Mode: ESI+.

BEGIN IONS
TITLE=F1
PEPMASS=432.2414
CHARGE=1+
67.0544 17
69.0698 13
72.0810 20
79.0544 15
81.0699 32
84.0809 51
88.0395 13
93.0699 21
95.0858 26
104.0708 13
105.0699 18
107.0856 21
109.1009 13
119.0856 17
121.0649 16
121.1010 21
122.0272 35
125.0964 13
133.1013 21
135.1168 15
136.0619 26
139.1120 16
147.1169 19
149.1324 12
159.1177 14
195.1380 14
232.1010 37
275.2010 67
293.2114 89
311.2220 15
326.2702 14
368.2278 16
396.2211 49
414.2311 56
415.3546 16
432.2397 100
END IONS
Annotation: Best ion formula, uncertain: C21H38NO6S+. Another ion of the same compound would help confirm this. Estimated probability 0.67. Eluted at 3.6 min. Collision energy 30.
Annotated peaks: 67.0544 C5H7+ | 69.0698 C5H9+ | 72.0810 C4H10N+ | 79.0544 C6H7+ | 81.0699 C6H9+ | 84.0809 C5H10N+ | 88.0395 C3H6NO2+ | 93.0699 C7H9+ | 95.0858 C7H11+ | 104.0708 C4H10NO2+ | 105.0699 C8H9+ | 107.0856 C8H11+ | 109.1009 C8H13+ | 119.0856 C9H11+ | 121.0649 C8H9O+ | 121.1010 C9H13+ | 122.0272 C3H8NO2S+ | 125.0964 C8H13O+ | 133.1013 C10H13+ | 135.1168 C10H15+ | 139.1120 C9H15O+ | 147.1169 C11H15+ | 149.1324 C11H17+ | 159.1177 C12H15+ | 195.1380 C12H19O2+ | 232.1010 C10H18NO3S+ | 275.2010 C18H27O2+ | 293.2114 C18H29O3+ | 311.2220 C18H31O4+ | 326.2702 C19H36NO3+ | 396.2211 C21H34NO4S+ (loss of 2 H2O) | 414.2311 C21H36NO5S+ (loss of H2O) | 432.2397 C21H38NO6S+ precursor

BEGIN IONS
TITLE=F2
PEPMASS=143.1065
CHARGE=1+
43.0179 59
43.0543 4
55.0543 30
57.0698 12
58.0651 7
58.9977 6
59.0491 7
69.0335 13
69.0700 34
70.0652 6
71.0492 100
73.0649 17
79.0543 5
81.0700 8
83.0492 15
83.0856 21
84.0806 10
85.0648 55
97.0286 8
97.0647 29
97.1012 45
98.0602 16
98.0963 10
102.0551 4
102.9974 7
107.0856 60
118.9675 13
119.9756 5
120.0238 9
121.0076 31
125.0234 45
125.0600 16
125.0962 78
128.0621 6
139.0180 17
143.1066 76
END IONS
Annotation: Composition C8H15O2+; not identified further. Estimated probability 0.97. Eluted at 3.6 min. Collision energy 30.
Annotated peaks: 43.0179 C2H3O+ | 43.0543 C3H7+ | 55.0543 C4H7+ (loss of C4H8O2) | 57.0698 C4H9+ (loss of C4H6O2) | 59.0491 C3H7O+ (loss of C5H8O) | 69.0335 C4H5O+ (loss of C4H10O) | 69.0700 C5H9+ (loss of C3H6O2) | 71.0492 C4H7O+ (loss of C4H8O) | 73.0649 C4H9O+ (loss of C4H6O) | 79.0543 C6H7+ (loss of C2H8O2) | 81.0700 C6H9+ (loss of C2H6O2) | 83.0492 C5H7O+ (loss of C3H8O) | 83.0856 C6H11+ (loss of C2H4O2) | 85.0648 C5H9O+ (loss of C3H6O) | 97.0647 C6H9O+ (loss of C2H6O) | 97.1012 C7H13+ (loss of CH2O2) | 107.0856 C8H11+ (loss of 2 H2O) | 125.0962 C8H13O+ (loss of H2O) | 143.1066 C8H15O2+ precursor

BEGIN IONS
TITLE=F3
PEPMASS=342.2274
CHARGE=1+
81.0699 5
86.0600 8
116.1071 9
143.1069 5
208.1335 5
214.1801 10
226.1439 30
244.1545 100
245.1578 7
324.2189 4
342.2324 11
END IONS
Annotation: Best ion formula, uncertain: C18H32NO5+. Estimated probability 0.82. Eluted at 3.6 min. Collision energy 30.
Annotated peaks: 81.0699 C6H9+ | 86.0600 C4H8NO+ | 116.1071 C6H14NO+ | 143.1069 C8H15O2+ | 208.1335 C12H18NO2+ | 214.1801 C12H24NO2+ | 226.1439 C12H20NO3+ | 244.1545 C12H22NO4+ (loss of C6H10O)

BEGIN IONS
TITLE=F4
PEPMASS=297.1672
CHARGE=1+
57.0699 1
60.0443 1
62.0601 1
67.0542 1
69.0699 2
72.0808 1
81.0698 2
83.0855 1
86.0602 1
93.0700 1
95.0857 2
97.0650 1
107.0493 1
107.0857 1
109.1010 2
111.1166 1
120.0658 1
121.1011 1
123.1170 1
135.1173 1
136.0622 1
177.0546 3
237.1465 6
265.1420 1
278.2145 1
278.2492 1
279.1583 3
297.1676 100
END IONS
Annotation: Composition C14H26NaO5+; not identified further. Another ion of the same compound would help confirm this. Estimated probability 0.98. Eluted at 3.6 min. Collision energy 30.
Annotated peaks: 57.0699 C4H9+ | 67.0542 C5H7+ | 69.0699 C5H9+ | 81.0698 C6H9+ | 83.0855 C6H11+ | 93.0700 C7H9+ | 95.0857 C7H11+ | 97.0650 C6H9O+ | 107.0493 C7H7O+ | 107.0857 C8H11+ | 109.1010 C8H13+ | 111.1166 C8H15+ | 121.1011 C9H13+ | 123.1170 C9H15+ | 135.1173 C10H15+ | 237.1465 C12H22NaO3+ (loss of C2H4O2) | 265.1420 C13H22NaO4+ (loss of CH4O) | 297.1676 C14H26NaO5+ precursor

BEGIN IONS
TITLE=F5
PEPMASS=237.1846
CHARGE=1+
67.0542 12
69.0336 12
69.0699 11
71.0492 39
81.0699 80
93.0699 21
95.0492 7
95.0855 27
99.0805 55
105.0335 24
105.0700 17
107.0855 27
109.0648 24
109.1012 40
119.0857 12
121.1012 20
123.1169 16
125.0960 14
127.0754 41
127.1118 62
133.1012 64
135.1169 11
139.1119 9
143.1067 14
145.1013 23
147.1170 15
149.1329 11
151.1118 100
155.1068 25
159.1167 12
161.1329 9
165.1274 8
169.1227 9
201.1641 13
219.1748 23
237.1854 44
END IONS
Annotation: Composition C15H25O2+; not identified further. Estimated probability 1.00. Eluted at 3.6 min. Collision energy 30.
Annotated peaks: 67.0542 C5H7+ | 69.0336 C4H5O+ | 69.0699 C5H9+ | 71.0492 C4H7O+ | 81.0699 C6H9+ | 93.0699 C7H9+ | 95.0492 C6H7O+ | 95.0855 C7H11+ | 99.0805 C6H11O+ | 105.0335 C7H5O+ | 105.0700 C8H9+ | 107.0855 C8H11+ | 109.0648 C7H9O+ | 109.1012 C8H13+ | 119.0857 C9H11+ | 121.1012 C9H13+ | 123.1169 C9H15+ | 125.0960 C8H13O+ | 127.0754 C7H11O2+ | 127.1118 C8H15O+ | 133.1012 C10H13+ | 135.1169 C10H15+ | 139.1119 C9H15O+ (loss of C6H10O) | 143.1067 C8H15O2+ (loss of C7H10) | 147.1170 C11H15+ (loss of C4H10O2) | 149.1329 C11H17+ (loss of C4H8O2) | 151.1118 C10H15O+ (loss of C5H10O) | 155.1068 C9H15O2+ (loss of C6H10) | 159.1167 C12H15+ (loss of C3H10O2) | 161.1329 C12H17+ (loss of C3H8O2) | 165.1274 C11H17O+ (loss of C4H8O) | 169.1227 C10H17O2+ (loss of C5H8) | 201.1641 C15H21+ (loss of 2 H2O) | 219.1748 C15H23O+ (loss of H2O) | 237.1854 C15H25O2+ precursor

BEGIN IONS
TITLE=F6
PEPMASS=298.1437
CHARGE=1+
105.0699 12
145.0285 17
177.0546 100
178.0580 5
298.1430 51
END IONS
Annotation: Composition C18H20NO3+; not identified further. Class: Cinnamic acids and derivatives. Estimated probability 1.00. Eluted at 3.6 min. Collision energy 30.
Annotated peaks: 105.0699 C8H9+ | 145.0285 C9H5O2+ | 177.0546 C10H9O3+ | 298.1430 C18H20NO3+ precursor

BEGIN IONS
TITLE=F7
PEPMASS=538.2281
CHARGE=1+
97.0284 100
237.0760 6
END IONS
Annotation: Ion C26H36NO11+, likely [M+NH4]+ of C26H32O11; structure open. Class: Organooxygen compounds. Estimated probability 0.99. Eluted at 3.6 min. Collision energy 30.
Ranked candidates for C26H32O11 [M+NH4]+: O=C(OCC1(O)COC(OC2C(OCCc3ccccc3)OC(CO)C(O)C2O)C1O)c1ccccc1 (in silico), p=0.07 | O=C(OCC1(O)COC(OCC2OC(OCCc3ccccc3)C(O)C(O)C2O)C1O)c1ccccc1 (in silico), p=0.04 | something else, p=0.89
Annotated peaks: 97.0284 C5H5O2+ | 237.0760 C12H13O5+

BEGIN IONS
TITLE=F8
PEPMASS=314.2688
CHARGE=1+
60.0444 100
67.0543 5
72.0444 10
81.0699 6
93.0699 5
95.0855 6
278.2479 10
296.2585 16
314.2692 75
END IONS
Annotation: Level 3: related to the [M+H]+ ion of 3-hydroxyhexadecanoyl glycine, CCCCCCCCCCCCCC(O)CC(=O)NCC(=O)O, with -O (-15.9949 Da). Formula C18H35NO3, [M+H]+. The scaffold is a hypothesis. Eluted at 3.6 min. Collision energy 30.
Annotated peaks: 60.0444 C2H6NO+ | 67.0543 C5H7+ | 81.0699 C6H9+ | 93.0699 C7H9+ | 95.0855 C7H11+ | 296.2585 C18H34NO2+ (loss of H2O) | 314.2692 C18H36NO3+ precursor

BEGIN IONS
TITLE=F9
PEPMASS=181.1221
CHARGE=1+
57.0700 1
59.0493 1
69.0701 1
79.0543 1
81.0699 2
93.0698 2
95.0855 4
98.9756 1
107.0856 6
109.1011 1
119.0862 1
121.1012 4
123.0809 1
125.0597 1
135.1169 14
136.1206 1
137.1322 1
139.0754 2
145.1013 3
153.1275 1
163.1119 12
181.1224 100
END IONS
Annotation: [M+H]+, C11H16O2, CC1(C)CCCC2(C)OC(=O)C=C12, Dihydroactinidiolide [level 2]. (Organoheterocyclic compounds > Benzofurans). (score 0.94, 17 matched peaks). Eluted at 3.7 min. Collision energy 30.
Annotated peaks: 59.0493 C3H7O+ | 69.0701 C5H9+ | 81.0699 C6H9+ | 93.0698 C7H9+ (loss of C4H8O2) | 95.0855 C7H11+ (loss of C4H6O2) | 107.0856 C8H11+ (loss of C3H6O2) | 109.1011 C8H13+ (loss of C3H4O2) | 119.0862 C9H11+ (loss of C2H6O2) | 121.1012 C9H13+ (loss of C2H4O2) | 123.0809 C8H11O+ (loss of C3H6O) | 125.0597 C7H9O2+ (loss of C4H8) | 135.1169 C10H15+ (loss of CH2O2) | 137.1322 C10H17+ (loss of CO2) | 139.0754 C8H11O2+ (loss of C3H6) | 145.1013 C11H13+ (loss of 2 H2O) | 153.1275 C10H17O+ (loss of CO) | 163.1119 C11H15O+ (loss of H2O) | 181.1224 C11H17O2+ precursor

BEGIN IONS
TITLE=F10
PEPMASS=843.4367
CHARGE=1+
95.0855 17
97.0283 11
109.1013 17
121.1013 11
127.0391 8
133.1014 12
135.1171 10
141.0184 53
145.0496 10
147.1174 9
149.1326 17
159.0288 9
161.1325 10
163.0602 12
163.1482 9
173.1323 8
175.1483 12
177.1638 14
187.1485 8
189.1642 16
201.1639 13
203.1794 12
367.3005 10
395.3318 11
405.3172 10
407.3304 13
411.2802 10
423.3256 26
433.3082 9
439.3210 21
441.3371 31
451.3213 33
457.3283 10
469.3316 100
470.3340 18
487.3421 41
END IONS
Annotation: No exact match. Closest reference: Hexopyranose, 1-O-[(3beta,5xi,9xi)-3-(hexopyranuronosyloxy)-23,24-dihydroxy-28-oxoolean-12-en-28-yl]-, CC1(C)CCC2(C(=O)OC3OC(CO)C(O)C(O)C3O)CCC3(C)C(=CCC4C5(C)CCC(OC6OC(C(=O)O)C(O)C(O)C6O)C(CO)(CO)C5CCC43C)C2C1 ([M+H]+ 827.4424), shifted by +15.9949 (+O). Formula C42H66O17, [M+H]+. The link is tentative. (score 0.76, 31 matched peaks). Eluted at 3.7 min. Collision energy 30.
Annotated peaks: 95.0855 C7H11+ | 109.1013 C8H13+ | 121.1013 C9H13+ | 133.1014 C10H13+ | 135.1171 C10H15+ | 141.0184 C6H5O4+ | 147.1174 C11H15+ | 149.1326 C11H17+ | 161.1325 C12H17+ | 163.1482 C12H19+ | 173.1323 C13H17+ | 175.1483 C13H19+ | 177.1638 C13H21+ | 187.1485 C14H19+ | 189.1642 C14H21+ | 201.1639 C15H21+ | 203.1794 C15H23+ | 407.3304 C29H43O+ | 423.3256 C29H43O2+ | 439.3210 C29H43O3+ | 441.3371 C29H45O3+ | 451.3213 C30H43O3+ | 469.3316 C30H45O4+ | 487.3421 C30H47O5+

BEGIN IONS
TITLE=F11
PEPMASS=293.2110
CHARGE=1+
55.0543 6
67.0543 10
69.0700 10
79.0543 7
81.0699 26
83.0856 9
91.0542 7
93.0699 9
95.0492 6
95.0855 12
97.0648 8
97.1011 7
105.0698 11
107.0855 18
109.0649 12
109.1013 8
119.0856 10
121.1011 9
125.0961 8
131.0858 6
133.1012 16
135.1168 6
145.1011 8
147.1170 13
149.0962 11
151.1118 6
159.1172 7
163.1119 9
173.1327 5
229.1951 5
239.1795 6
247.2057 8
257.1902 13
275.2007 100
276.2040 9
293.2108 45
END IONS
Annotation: Composition C18H29O3+; not identified further. Class: Fatty Acyls. Estimated probability 1.00. Eluted at 3.7 min. Collision energy 30.
Annotated peaks: 55.0543 C4H7+ | 67.0543 C5H7+ | 69.0700 C5H9+ | 79.0543 C6H7+ | 81.0699 C6H9+ | 83.0856 C6H11+ | 91.0542 C7H7+ | 93.0699 C7H9+ | 95.0492 C6H7O+ | 95.0855 C7H11+ | 97.0648 C6H9O+ | 97.1011 C7H13+ | 105.0698 C8H9+ | 107.0855 C8H11+ | 109.0649 C7H9O+ | 109.1013 C8H13+ | 119.0856 C9H11+ | 121.1011 C9H13+ | 125.0961 C8H13O+ | 131.0858 C10H11+ | 133.1012 C10H13+ | 135.1168 C10H15+ | 145.1011 C11H13+ | 147.1170 C11H15+ | 149.0962 C10H13O+ | 151.1118 C10H15O+ | 159.1172 C12H15+ | 163.1119 C11H15O+ | 173.1327 C13H17+ | 229.1951 C17H25+ (loss of CH2O2 + H2O) | 239.1795 C18H23+ (loss of 3 H2O) | 247.2057 C17H27O+ (loss of CH2O2) | 257.1902 C18H25O+ (loss of 2 H2O) | 275.2007 C18H27O2+ (loss of H2O) | 293.2108 C18H29O3+ precursor

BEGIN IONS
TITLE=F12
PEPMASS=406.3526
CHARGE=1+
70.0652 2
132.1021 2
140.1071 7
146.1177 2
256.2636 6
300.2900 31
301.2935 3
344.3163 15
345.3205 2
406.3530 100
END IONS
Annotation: Composition C22H48NO5+; not identified further. Class: Organonitrogen compounds. Estimated probability 0.97. Eluted at 3.7 min. Collision energy 30.
Annotated peaks: 70.0652 C4H8N+ | 132.1021 C6H14NO2+ | 140.1071 C8H14NO+ | 146.1177 C7H16NO2+ | 256.2636 C16H34NO+ | 300.2900 C18H38NO2+ | 344.3163 C20H42NO3+ (loss of C2H6O2) | 406.3530 C22H48NO5+ precursor

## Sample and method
Sample origin: Medicago sativa (alfalfa silage)
Acquired on: Thermo Orbitrap Exploris 120
Study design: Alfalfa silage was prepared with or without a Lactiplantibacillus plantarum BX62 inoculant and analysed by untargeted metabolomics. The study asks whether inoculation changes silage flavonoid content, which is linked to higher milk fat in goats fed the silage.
This injection: treatment: Lactiplantibacillus plantarum BX62 inoculation; method: positive mode; material: alfalfa silage; sample source: BX62 Silage; factor: BX62 inoculation
Study: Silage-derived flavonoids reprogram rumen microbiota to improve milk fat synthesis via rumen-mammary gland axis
